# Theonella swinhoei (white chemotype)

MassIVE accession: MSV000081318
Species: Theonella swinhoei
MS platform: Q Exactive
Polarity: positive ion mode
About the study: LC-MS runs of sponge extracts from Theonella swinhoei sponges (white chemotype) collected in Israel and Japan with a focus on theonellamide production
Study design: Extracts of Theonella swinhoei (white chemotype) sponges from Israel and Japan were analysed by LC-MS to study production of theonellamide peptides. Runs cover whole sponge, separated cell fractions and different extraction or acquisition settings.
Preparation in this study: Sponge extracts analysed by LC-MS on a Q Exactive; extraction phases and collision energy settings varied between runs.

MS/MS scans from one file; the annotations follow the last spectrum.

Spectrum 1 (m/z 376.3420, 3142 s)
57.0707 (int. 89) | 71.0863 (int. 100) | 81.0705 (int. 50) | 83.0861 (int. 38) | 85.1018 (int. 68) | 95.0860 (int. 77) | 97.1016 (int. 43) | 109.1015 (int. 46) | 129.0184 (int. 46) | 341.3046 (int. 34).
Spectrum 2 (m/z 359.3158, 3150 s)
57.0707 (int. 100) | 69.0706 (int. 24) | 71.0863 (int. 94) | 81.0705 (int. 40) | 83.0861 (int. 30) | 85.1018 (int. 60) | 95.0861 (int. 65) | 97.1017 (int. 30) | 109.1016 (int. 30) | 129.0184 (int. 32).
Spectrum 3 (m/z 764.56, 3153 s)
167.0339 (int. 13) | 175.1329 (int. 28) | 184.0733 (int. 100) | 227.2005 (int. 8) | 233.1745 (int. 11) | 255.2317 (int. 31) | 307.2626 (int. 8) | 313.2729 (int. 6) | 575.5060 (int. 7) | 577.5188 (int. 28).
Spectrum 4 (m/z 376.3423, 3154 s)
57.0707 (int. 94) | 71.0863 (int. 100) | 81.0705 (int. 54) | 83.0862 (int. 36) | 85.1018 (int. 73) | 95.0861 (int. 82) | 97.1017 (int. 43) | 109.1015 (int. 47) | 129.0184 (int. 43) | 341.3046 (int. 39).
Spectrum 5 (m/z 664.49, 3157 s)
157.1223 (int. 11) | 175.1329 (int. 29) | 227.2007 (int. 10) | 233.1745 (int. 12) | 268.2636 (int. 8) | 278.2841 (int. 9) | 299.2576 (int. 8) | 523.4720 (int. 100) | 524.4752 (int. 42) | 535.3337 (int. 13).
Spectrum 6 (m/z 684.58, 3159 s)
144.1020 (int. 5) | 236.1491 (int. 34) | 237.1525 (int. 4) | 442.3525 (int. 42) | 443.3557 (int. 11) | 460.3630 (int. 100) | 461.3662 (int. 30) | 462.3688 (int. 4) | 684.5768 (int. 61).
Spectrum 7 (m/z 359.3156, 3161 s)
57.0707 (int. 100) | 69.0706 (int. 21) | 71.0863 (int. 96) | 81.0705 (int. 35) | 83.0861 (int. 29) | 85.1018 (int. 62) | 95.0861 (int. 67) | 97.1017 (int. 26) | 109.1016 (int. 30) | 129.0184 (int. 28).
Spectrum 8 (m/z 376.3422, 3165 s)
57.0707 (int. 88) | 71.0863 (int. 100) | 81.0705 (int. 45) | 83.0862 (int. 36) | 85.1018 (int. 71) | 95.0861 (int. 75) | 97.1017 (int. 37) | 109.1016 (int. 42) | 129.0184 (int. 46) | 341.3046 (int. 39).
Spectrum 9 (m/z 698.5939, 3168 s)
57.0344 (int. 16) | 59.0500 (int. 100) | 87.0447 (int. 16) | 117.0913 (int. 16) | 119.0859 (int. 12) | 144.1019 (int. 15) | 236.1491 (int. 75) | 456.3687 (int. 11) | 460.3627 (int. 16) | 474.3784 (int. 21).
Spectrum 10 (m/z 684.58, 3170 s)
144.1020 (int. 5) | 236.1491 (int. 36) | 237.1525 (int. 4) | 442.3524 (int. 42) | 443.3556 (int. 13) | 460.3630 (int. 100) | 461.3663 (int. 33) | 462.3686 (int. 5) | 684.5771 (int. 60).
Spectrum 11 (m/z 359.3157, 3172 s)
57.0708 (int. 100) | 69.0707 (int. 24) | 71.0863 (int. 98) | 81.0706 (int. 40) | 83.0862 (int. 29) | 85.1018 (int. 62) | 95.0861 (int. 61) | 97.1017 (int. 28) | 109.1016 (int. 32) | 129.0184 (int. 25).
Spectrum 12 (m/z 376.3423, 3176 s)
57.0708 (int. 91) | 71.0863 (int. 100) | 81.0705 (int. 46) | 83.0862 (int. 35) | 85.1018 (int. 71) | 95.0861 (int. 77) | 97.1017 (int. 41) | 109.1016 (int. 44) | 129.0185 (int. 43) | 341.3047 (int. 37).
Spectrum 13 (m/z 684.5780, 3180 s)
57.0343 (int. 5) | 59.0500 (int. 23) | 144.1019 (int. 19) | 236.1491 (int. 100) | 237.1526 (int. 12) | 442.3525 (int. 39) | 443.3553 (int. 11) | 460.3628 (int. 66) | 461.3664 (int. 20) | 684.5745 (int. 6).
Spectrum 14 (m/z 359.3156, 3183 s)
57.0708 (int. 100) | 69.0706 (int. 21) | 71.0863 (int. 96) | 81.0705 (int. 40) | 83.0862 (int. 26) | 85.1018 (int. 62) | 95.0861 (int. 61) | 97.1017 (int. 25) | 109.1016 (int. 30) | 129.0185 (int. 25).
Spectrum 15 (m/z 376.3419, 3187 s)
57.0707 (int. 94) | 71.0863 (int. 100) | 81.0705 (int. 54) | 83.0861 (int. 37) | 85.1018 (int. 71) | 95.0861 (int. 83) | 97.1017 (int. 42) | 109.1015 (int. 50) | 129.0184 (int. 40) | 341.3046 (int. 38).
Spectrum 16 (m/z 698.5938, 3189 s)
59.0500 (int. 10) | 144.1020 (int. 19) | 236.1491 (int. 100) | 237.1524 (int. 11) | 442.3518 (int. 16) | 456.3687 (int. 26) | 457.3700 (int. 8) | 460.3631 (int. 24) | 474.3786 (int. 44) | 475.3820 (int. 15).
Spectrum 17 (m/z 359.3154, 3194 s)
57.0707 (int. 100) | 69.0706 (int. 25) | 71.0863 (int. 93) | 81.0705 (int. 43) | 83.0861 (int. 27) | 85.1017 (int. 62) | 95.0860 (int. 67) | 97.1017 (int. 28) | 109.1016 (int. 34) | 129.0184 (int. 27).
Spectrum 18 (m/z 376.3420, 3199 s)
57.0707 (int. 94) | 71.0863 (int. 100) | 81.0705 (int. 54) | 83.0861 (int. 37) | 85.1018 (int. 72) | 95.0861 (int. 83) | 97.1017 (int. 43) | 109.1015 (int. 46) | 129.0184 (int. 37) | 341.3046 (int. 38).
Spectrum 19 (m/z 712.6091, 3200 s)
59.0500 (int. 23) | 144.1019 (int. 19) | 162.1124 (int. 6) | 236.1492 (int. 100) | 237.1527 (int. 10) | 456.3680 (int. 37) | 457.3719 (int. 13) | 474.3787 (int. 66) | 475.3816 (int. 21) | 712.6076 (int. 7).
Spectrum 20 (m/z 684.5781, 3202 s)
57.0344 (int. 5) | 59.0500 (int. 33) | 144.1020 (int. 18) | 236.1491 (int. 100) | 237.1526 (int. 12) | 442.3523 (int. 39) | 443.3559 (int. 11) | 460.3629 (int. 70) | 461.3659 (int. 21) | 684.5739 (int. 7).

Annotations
1 (376.3420): Level 3: C21H42O4 | [M+NH4]+ | MG 18:0 or isomer. Class: monoacylglycerol.
Assigned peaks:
- 71.0863 C5H11+
- 81.0705 C6H9+
- 83.0861 C6H11+
- 85.1018 C6H13+
- 95.0860 C7H11+
- 97.1016 C7H13+
- 109.1015 C8H13+
2 (359.3158): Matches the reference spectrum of MG 18:0: C21H42O4, ion [M+H]+. Branching and the place of the chain on the backbone are not determined. Compound class: monoacylglycerol.
Assigned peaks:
- 57.0707 C4H9+
- 69.0706 C5H9+
- 71.0863 C5H11+
- 81.0705 C6H9+
- 83.0861 C6H11+
- 85.1018 C6H13+
- 95.0861 C7H11+
- 97.1017 C7H13+
- 109.1016 C8H13+
3 (764.5600): ether phosphatidylcholine; PC O-36:6; C44H78NO7P; [M+H]+. Only the total of carbons and double bonds is known.
Assigned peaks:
- 167.0339 C8H7O4+
- 184.0733 C5H15NO4P+
- 575.5060 C37H67O4+
4 (376.3423): Tentative: MG 18:0 (C21H42O4, [M+NH4]+). Branching and the place of the chain on the backbone are not determined. Compound class: monoacylglycerol.
Assigned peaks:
- 71.0863 C5H11+
- 81.0705 C6H9+
- 83.0862 C6H11+
- 85.1018 C6H13+
- 95.0861 C7H11+
- 97.1017 C7H13+
- 109.1015 C8H13+
5 (664.4900): [M+H]+ of PE 30:0, C35H70NO8P (rule-based lipid annotation). Sum composition; the individual chains are not resolved.
Assigned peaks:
- 157.1223 C9H17O2+
6 (684.5800): DGTS or DGTA betaine lipid; DGTS 30:0; C40H77NO7; [M+H]+.
Assigned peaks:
- 144.1020 C7H14NO2+
- 684.5768 precursor
7 (359.3156): Lipid MG 18:0 (C21H42O4, [M+H]+), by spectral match. The spectrum gives chain length, not branching or attachment site. Belongs to monoacylglycerol.
Assigned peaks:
- 57.0707 C4H9+
- 69.0706 C5H9+
- 71.0863 C5H11+
- 81.0705 C6H9+
- 83.0861 C6H11+
- 85.1018 C6H13+
- 95.0861 C7H11+
- 97.1017 C7H13+
- 109.1016 C8H13+
8 (376.3422): Tentative: MG 18:0 (C21H42O4, [M+NH4]+). Class: monoacylglycerol.
Assigned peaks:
- 71.0863 C5H11+
- 81.0705 C6H9+
- 83.0862 C6H11+
- 85.1018 C6H13+
- 95.0861 C7H11+
- 97.1017 C7H13+
- 109.1016 C8H13+
9 (698.5939): Level 3: DGTS 31:0 | C41H79NO7 | [M+H]+. Sum composition; the individual chains are not resolved.
Assigned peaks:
- 57.0344 C3H5O+
- 59.0500 C3H7O+
- 87.0447 C4H7O2+
- 117.0913 C6H13O2+
- 119.0859 C9H11+
- 144.1019 C7H14NO2+
10 (684.5800): [M+H]+ of DGTS 30:0, C40H77NO7 (rule-based lipid annotation). Only the total of carbons and double bonds is known.
Assigned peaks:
- 144.1020 C7H14NO2+
- 684.5771 precursor
11 (359.3157): C21H42O4, seen as [M+H]+: MG 18:0. Compound class: monoacylglycerol.
Assigned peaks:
- 57.0708 C4H9+
- 69.0707 C5H9+
- 71.0863 C5H11+
- 81.0706 C6H9+
- 83.0862 C6H11+
- 85.1018 C6H13+
- 95.0861 C7H11+
- 97.1017 C7H13+
- 109.1016 C8H13+
12 (376.3423): [M+NH4]+ of C21H42O4. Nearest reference: MG 18:0; the fit is partial. Branching and the place of the chain on the backbone are not determined. (monoacylglycerol).
Assigned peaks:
- 71.0863 C5H11+
- 81.0705 C6H9+
- 83.0862 C6H11+
- 85.1018 C6H13+
- 95.0861 C7H11+
- 97.1017 C7H13+
- 109.1016 C8H13+
13 (684.5780): [M+H]+ of DGTS 30:0, C40H77NO7 (rule-based lipid annotation).
Assigned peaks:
- 57.0343 C3H5O+
- 59.0500 C3H7O+
- 144.1019 C7H14NO2+
- 684.5745 precursor
14 (359.3156): Lipid MG 18:0 (C21H42O4, [M+H]+), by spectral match. Compound class: monoacylglycerol.
Assigned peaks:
- 57.0708 C4H9+
- 69.0706 C5H9+
- 71.0863 C5H11+
- 81.0705 C6H9+
- 83.0862 C6H11+
- 85.1018 C6H13+
- 95.0861 C7H11+
- 97.1017 C7H13+
- 109.1016 C8H13+
15 (376.3419): C21H42O4, [M+NH4]+: MG 18:0 or an isomer (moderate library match). Branching and the place of the chain on the backbone are not determined. Class: monoacylglycerol.
Assigned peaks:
- 71.0863 C5H11+
- 81.0705 C6H9+
- 83.0861 C6H11+
- 85.1018 C6H13+
- 95.0861 C7H11+
- 97.1017 C7H13+
- 109.1015 C8H13+
16 (698.5938): DGTS or DGTA betaine lipid; DGTS 31:0; C41H79NO7; [M+H]+.
Assigned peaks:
- 59.0500 C3H7O+
- 144.1020 C7H14NO2+
17 (359.3154): [M+H]+ of MG 18:0, C21H42O4; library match, given at the level the spectrum supports. The spectrum gives chain length, not branching or attachment site. Class: monoacylglycerol.
Assigned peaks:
- 57.0707 C4H9+
- 69.0706 C5H9+
- 71.0863 C5H11+
- 81.0705 C6H9+
- 83.0861 C6H11+
- 85.1017 C6H13+
- 95.0860 C7H11+
- 97.1017 C7H13+
- 109.1016 C8H13+
18 (376.3420): Level 3: C21H42O4 | [M+NH4]+ | MG 18:0 or isomer. The spectrum gives chain length, not branching or attachment site. (monoacylglycerol).
Assigned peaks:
- 71.0863 C5H11+
- 81.0705 C6H9+
- 83.0861 C6H11+
- 85.1018 C6H13+
- 95.0861 C7H11+
- 97.1017 C7H13+
- 109.1015 C8H13+
19 (712.6091): Fragments are those of a DGTS or DGTA betaine lipid. Mass fits DGTS 32:0, C42H81NO7, as [M+H]+. Sum composition; the individual chains are not resolved.
Assigned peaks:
- 59.0500 C3H7O+
- 144.1019 C7H14NO2+
- 162.1124 C7H16NO3+
- 712.6076 precursor
20 (684.5781): Level 3: DGTS 30:0 | C40H77NO7 | [M+H]+.
Assigned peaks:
- 57.0344 C3H5O+
- 59.0500 C3H7O+
- 144.1020 C7H14NO2+
- 684.5739 precursor
